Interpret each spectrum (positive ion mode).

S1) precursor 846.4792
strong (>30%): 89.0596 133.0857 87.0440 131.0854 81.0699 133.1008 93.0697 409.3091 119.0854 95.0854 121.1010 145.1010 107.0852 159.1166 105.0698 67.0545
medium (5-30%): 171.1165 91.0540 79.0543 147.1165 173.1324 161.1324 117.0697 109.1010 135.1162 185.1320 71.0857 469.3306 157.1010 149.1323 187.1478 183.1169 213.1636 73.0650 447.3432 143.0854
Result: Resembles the [M+NH4]+ spectrum of Bayogenin-3-O-beta-D-Glucuronopyranoside-28-O-beta-D-glucopyranosyl ester (CC1(C)CCC2(C(=O)OC3OC(CO)C(O)C(O)C3O)CCC3(C)C(=CCC4C5(C)CC(O)C(OC6OC(C(=O)O)C(O)C(O)C6O)C(C)(CO)C5CCC43C)C2C1, m/z 844.4689); the precursor differs by +H2. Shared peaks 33, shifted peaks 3. Formula C42H68O16, [M+NH4]+. The scaffold is a hypothesis. Elutes at 7.3 min.
Annotated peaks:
67.0545 = C5H7+
71.0857 = C5H11+
79.0543 = C6H7+
81.0699 = C6H9+
87.0440 = C4H7O2+
91.0540 = C7H7+
93.0697 = C7H9+
95.0854 = C7H11+
105.0698 = C8H9+
107.0852 = C8H11+
109.1010 = C8H13+
117.0697 = C9H9+
119.0854 = C9H11+
131.0854 = C10H11+
135.1162 = C10H15+
143.0854 = C11H11+
145.1010 = C11H13+
147.1165 = C11H15+
149.1323 = C11H17+
157.1010 = C12H13+
159.1166 = C12H15+
161.1324 = C12H17+
171.1165 = C13H15+
173.1324 = C13H17+
185.1320 = C14H17+
187.1478 = C14H19+
213.1636 = C16H21+

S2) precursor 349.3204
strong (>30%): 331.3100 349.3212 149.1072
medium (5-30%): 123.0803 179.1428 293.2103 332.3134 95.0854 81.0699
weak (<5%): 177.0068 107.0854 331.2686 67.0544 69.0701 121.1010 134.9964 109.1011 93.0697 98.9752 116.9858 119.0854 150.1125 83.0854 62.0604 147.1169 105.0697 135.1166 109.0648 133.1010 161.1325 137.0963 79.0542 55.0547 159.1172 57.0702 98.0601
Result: Likely formula C22H40N2O ([M+H]+, ion C22H41N2O+). Elutes at 6.9 min.
Annotated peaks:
81.0699 = C6H9+
95.0854 = C7H11+
123.0803 = C8H11O+
149.1072 = C9H13N2+
179.1428 = C12H19O+
331.3100 = C22H39N2+ (loss of H2O)
349.3212 = C22H41N2O+ precursor

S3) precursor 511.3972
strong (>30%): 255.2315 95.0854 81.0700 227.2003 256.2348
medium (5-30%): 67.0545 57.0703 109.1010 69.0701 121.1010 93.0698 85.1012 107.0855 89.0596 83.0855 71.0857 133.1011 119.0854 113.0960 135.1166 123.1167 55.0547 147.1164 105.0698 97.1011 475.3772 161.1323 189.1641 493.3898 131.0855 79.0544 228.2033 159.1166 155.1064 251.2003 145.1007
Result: Ion formula probably C30H55O6+. Elutes at 7.3 min.
Annotated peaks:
55.0547 = C4H7+
57.0703 = C4H9+
67.0545 = C5H7+
69.0701 = C5H9+
71.0857 = C5H11+
79.0544 = C6H7+
81.0700 = C6H9+
83.0855 = C6H11+
85.1012 = C6H13+
93.0698 = C7H9+
95.0854 = C7H11+
97.1011 = C7H13+
105.0698 = C8H9+
107.0855 = C8H11+
109.1010 = C8H13+
113.0960 = C7H13O+
119.0854 = C9H11+
123.1167 = C9H15+
131.0855 = C10H11+
135.1166 = C10H15+
145.1007 = C11H13+
147.1164 = C11H15+
155.1064 = C9H15O2+
159.1166 = C12H15+
161.1323 = C12H17+
189.1641 = C14H21+
227.2003 = C14H27O2+
251.2003 = C16H27O2+
255.2315 = C16H31O2+
475.3772 = C30H51O4+ (loss of 2 H2O)
493.3898 = C30H53O5+ (loss of H2O)

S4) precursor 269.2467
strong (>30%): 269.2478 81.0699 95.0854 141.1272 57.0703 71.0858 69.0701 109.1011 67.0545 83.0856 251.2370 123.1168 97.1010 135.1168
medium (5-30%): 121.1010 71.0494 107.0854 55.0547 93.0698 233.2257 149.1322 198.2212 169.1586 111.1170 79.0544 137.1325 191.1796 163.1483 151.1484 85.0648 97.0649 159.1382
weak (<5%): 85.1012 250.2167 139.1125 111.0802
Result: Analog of FA 16:1; mass difference +14.0157, +CH2. 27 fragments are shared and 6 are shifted. Likely C17H32O2, observed as [M+H]+. Probably one more CH2 (methylated form or homolog); the site is not known. The scaffold is a hypothesis. Elutes at 7.1 min.
Annotated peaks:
55.0547 = C4H7+
57.0703 = C4H9+
67.0545 = C5H7+
69.0701 = C5H9+
71.0494 = C4H7O+
71.0858 = C5H11+
79.0544 = C6H7+
81.0699 = C6H9+
83.0856 = C6H11+
85.0648 = C5H9O+
85.1012 = C6H13+
93.0698 = C7H9+
95.0854 = C7H11+
97.0649 = C6H9O+
97.1010 = C7H13+
107.0854 = C8H11+
109.1011 = C8H13+
111.0802 = C7H11O+
111.1170 = C8H15+
123.1168 = C9H15+
135.1168 = C10H15+
137.1325 = C10H17+
139.1125 = C9H15O+
141.1272 = C9H17O+
151.1484 = C11H19+
191.1796 = C14H23+ (loss of C3H10O2)
233.2257 = C17H29+ (loss of 2 H2O)
251.2370 = C17H31O+ (loss of H2O)
269.2478 = C17H33O2+ precursor

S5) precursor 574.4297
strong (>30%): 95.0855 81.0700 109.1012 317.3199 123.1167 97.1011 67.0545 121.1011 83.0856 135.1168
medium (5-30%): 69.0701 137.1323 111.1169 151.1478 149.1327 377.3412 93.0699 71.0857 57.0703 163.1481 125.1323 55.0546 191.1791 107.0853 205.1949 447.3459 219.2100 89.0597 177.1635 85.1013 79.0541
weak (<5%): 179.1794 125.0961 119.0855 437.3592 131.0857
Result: Likely formula C31H56O8 ([M+NH4]+, ion C31H60NO8+). Elutes at 8.6 min.
Annotated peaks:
55.0546 = C4H7+
57.0703 = C4H9+
67.0545 = C5H7+
69.0701 = C5H9+
71.0857 = C5H11+
79.0541 = C6H7+
81.0700 = C6H9+
83.0856 = C6H11+
85.1013 = C6H13+
93.0699 = C7H9+
95.0855 = C7H11+
97.1011 = C7H13+
107.0853 = C8H11+
109.1012 = C8H13+
111.1169 = C8H15+
119.0855 = C9H11+
123.1167 = C9H15+
125.0961 = C8H13O+
125.1323 = C9H17+
135.1168 = C10H15+
137.1323 = C10H17+
149.1327 = C11H17+
151.1478 = C11H19+
163.1481 = C12H19+
177.1635 = C13H21+
179.1794 = C13H23+
191.1791 = C14H23+
205.1949 = C15H25+
219.2100 = C16H27+
317.3199 = C23H41+
377.3412 = C25H45O2+
447.3459 = C28H47O4+

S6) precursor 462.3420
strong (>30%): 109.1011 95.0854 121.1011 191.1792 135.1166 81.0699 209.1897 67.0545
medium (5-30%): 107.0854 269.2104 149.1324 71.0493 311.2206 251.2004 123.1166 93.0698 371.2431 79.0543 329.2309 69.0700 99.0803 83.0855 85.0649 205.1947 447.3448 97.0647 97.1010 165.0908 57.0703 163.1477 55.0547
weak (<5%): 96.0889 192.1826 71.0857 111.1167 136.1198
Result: Likely formula C24H44O7 ([M+NH4]+, ion C24H48NO7+). Elutes at 7.2 min.
Annotated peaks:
55.0547 = C4H7+
57.0703 = C4H9+
67.0545 = C5H7+
69.0700 = C5H9+
71.0493 = C4H7O+
71.0857 = C5H11+
79.0543 = C6H7+
81.0699 = C6H9+
83.0855 = C6H11+
85.0649 = C5H9O+
93.0698 = C7H9+
95.0854 = C7H11+
97.0647 = C6H9O+
97.1010 = C7H13+
99.0803 = C6H11O+
107.0854 = C8H11+
109.1011 = C8H13+
111.1167 = C8H15+
123.1166 = C9H15+
135.1166 = C10H15+
149.1324 = C11H17+
163.1477 = C12H19+
165.0908 = C10H13O2+
191.1792 = C14H23+
205.1947 = C15H25+
209.1897 = C14H25O+
251.2004 = C16H27O2+
269.2104 = C16H29O3+
329.2309 = C18H33O5+

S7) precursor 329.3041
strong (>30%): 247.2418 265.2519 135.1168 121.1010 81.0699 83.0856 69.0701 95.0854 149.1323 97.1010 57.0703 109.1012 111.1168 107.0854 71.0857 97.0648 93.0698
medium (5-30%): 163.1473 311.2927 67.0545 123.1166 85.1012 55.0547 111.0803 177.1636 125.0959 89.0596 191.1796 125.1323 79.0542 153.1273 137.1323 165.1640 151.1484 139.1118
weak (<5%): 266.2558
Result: Likely formula C20H40O3 ([M+H]+, ion C20H41O3+). Elutes at 8.1 min.
Candidates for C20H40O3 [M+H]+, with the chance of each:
ethyl 12-hydroxyoctadecanoate, CCCCCCC(O)CCCCCCCCCCC(=O)OCC: 0.06
ethyl 10-hydroxyoctadecanoate, CCCCCCCCC(O)CCCCCCCCC(=O)OCC: 0.06
ethyl 9-hydroxyoctadecanoate, CCCCCCCCCC(O)CCCCCCCC(=O)OCC: 0.04
ethyl 7-hydroxyoctadecanoate, CCCCCCCCCCCC(O)CCCCCC(=O)OCC: 0.03
something else: 0.81
Annotated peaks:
55.0547 = C4H7+
57.0703 = C4H9+
67.0545 = C5H7+
69.0701 = C5H9+
71.0857 = C5H11+
79.0542 = C6H7+
81.0699 = C6H9+
83.0856 = C6H11+
85.1012 = C6H13+
93.0698 = C7H9+
95.0854 = C7H11+
97.0648 = C6H9O+
97.1010 = C7H13+
107.0854 = C8H11+
109.1012 = C8H13+
111.0803 = C7H11O+
111.1168 = C8H15+
123.1166 = C9H15+
125.0959 = C8H13O+
125.1323 = C9H17+
135.1168 = C10H15+
137.1323 = C10H17+
139.1118 = C9H15O+
149.1323 = C11H17+
151.1484 = C11H19+
153.1273 = C10H17O+
163.1473 = C12H19+
165.1640 = C12H21+
177.1636 = C13H21+
247.2418 = C18H31+ (loss of C2H10O3)
265.2519 = C18H33O+ (loss of C2H8O2)
311.2927 = C20H39O2+ (loss of H2O)

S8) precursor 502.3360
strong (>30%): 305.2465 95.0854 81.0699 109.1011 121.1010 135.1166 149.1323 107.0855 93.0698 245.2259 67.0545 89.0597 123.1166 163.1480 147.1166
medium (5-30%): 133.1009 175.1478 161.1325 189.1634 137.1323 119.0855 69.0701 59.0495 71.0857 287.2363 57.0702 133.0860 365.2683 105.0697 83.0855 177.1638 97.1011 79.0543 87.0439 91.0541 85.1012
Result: Likely formula C26H44O8 ([M+NH4]+, ion C26H48NO8+). Elutes at 7.1 min.
Annotated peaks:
57.0702 = C4H9+
59.0495 = C3H7O+
67.0545 = C5H7+
69.0701 = C5H9+
71.0857 = C5H11+
79.0543 = C6H7+
81.0699 = C6H9+
83.0855 = C6H11+
85.1012 = C6H13+
87.0439 = C4H7O2+
89.0597 = C4H9O2+
91.0541 = C7H7+
93.0698 = C7H9+
95.0854 = C7H11+
97.1011 = C7H13+
105.0697 = C8H9+
107.0855 = C8H11+
109.1011 = C8H13+
119.0855 = C9H11+
123.1166 = C9H15+
135.1166 = C10H15+
137.1323 = C10H17+
147.1166 = C11H15+
149.1323 = C11H17+
161.1325 = C12H17+
163.1480 = C12H19+
175.1478 = C13H19+
177.1638 = C13H21+
189.1634 = C14H21+
245.2259 = C18H29+
305.2465 = C20H33O2+
365.2683 = C22H37O4+

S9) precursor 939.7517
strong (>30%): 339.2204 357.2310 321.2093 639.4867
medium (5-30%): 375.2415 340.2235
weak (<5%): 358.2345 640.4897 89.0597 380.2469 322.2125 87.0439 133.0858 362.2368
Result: No annotation. Elutes at 6.9 min.

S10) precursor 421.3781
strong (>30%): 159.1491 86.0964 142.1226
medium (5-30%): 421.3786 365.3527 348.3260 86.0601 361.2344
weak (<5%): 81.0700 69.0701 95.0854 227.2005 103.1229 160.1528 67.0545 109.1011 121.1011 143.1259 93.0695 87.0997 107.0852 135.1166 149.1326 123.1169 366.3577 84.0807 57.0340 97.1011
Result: Likely formula C26H48N2O2 ([M+H]+, ion C26H49N2O2+). Elutes at 7.3 min.
Annotated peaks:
69.0701 = C5H9+
81.0700 = C6H9+
86.0601 = C4H8NO+
86.0964 = C5H12N+
142.1226 = C8H16NO+
159.1491 = C8H19N2O+
348.3260 = C23H42NO+ (loss of C3H7NO)
365.3527 = C23H45N2O+ (loss of C3H4O)
421.3786 = C26H49N2O2+ precursor

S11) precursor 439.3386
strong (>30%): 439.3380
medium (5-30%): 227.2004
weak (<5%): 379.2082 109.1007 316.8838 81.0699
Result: Likely formula C24H48O5 ([M+Na]+, ion C24H48NaO5+). Another ion of the same compound would help confirm this. Elutes at 8.7 min.
Annotated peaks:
81.0699 = C6H9+
109.1007 = C8H13+
227.2004 = C14H27O2+
439.3380 = C24H48NaO5+ precursor

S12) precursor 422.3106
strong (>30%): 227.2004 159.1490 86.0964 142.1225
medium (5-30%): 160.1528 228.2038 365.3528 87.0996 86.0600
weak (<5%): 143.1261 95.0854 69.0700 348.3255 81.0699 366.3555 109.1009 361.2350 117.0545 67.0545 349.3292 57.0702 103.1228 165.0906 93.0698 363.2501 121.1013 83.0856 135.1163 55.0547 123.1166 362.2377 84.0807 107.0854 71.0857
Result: The ion is C21H44NO7+. Elutes at 7.3 min.
Annotated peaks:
69.0700 = C5H9+
95.0854 = C7H11+
227.2004 = C14H27O2+

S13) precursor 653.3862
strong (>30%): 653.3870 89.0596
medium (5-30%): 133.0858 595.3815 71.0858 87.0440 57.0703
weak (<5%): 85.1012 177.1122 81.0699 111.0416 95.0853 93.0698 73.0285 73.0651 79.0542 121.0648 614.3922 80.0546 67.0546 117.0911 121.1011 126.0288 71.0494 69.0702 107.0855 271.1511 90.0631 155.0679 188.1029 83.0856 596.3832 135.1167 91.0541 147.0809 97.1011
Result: Likely formula C33H58O11 ([M+Na]+, ion C33H58NaO11+). Elutes at 6.8 min.
Annotated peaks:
57.0703 = C4H9+
67.0546 = C5H7+
69.0702 = C5H9+
71.0494 = C4H7O+
71.0858 = C5H11+
73.0285 = C3H5O2+
73.0651 = C4H9O+
79.0542 = C6H7+
81.0699 = C6H9+
83.0856 = C6H11+
85.1012 = C6H13+
87.0440 = C4H7O2+
89.0596 = C4H9O2+
91.0541 = C7H7+
93.0698 = C7H9+
95.0853 = C7H11+
97.1011 = C7H13+
107.0855 = C8H11+
111.0416 = C4H8NaO2+
117.0911 = C6H13O2+
121.0648 = C8H9O+
135.1167 = C10H15+
147.0809 = C10H11O+
155.0679 = C6H12NaO3+
177.1122 = C8H17O4+
271.1511 = C12H24NaO5+
653.3870 = C33H58NaO11+ precursor

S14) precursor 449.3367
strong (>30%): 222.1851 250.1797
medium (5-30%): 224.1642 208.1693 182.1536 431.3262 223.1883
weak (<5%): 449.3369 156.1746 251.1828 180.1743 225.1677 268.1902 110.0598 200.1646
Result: The ion is C26H45N2O4+. Elutes at 7.2 min.
Annotated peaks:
182.1536 = C11H20NO+
208.1693 = C13H22NO+
222.1851 = C14H24NO+
224.1642 = C13H22NO2+
250.1797 = C15H24NO2+
431.3262 = C26H43N2O3+ (loss of H2O)
449.3369 = C26H45N2O4+ precursor

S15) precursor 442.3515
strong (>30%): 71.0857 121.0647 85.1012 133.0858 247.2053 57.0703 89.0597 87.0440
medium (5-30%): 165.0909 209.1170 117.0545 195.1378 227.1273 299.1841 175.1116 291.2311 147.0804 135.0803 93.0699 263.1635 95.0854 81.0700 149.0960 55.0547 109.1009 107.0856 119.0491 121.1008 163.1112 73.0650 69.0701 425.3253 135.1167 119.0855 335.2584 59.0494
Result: Likely formula C25H44O5 ([M+NH4]+, ion C25H48NO5+). Elutes at 7.4 min.
Annotated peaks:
55.0547 = C4H7+
57.0703 = C4H9+
59.0494 = C3H7O+
69.0701 = C5H9+
71.0857 = C5H11+
73.0650 = C4H9O+
81.0700 = C6H9+
85.1012 = C6H13+
87.0440 = C4H7O2+
93.0699 = C7H9+
95.0854 = C7H11+
107.0856 = C8H11+
109.1009 = C8H13+
117.0545 = C5H9O3+
119.0491 = C8H7O+
119.0855 = C9H11+
121.0647 = C8H9O+
135.0803 = C9H11O+
135.1167 = C10H15+
147.0804 = C10H11O+
149.0960 = C10H13O+
163.1112 = C11H15O+
165.0909 = C10H13O2+
175.1116 = C12H15O+
195.1378 = C12H19O2+
209.1170 = C12H17O3+
227.1273 = C12H19O4+
299.1841 = C16H27O5+
425.3253 = C25H45O5+ (loss of NH3)

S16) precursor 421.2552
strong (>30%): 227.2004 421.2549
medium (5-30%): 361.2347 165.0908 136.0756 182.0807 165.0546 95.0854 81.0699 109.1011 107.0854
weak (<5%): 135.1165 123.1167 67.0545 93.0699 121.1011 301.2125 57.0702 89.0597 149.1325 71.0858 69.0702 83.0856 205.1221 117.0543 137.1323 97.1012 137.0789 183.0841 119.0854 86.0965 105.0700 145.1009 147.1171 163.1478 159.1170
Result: Likely formula C22H38O6 ([M+Na]+, ion C22H38NaO6+). Elutes at 7.3 min.
Annotated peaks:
67.0545 = C5H7+
81.0699 = C6H9+
95.0854 = C7H11+
107.0854 = C8H11+
109.1011 = C8H13+
123.1167 = C9H15+
135.1165 = C10H15+
165.0546 = C9H9O3+
165.0908 = C10H13O2+
227.2004 = C14H27O2+
361.2347 = C20H34NaO4+ (loss of C2H4O2)
421.2549 = C22H38NaO6+ precursor

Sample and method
Species: Homo sapiens
Instrument: Q Exactive
Study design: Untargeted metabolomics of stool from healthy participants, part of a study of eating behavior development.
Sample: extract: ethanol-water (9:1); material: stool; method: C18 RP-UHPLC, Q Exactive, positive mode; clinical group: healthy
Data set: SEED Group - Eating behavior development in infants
Tags: Metabolomics
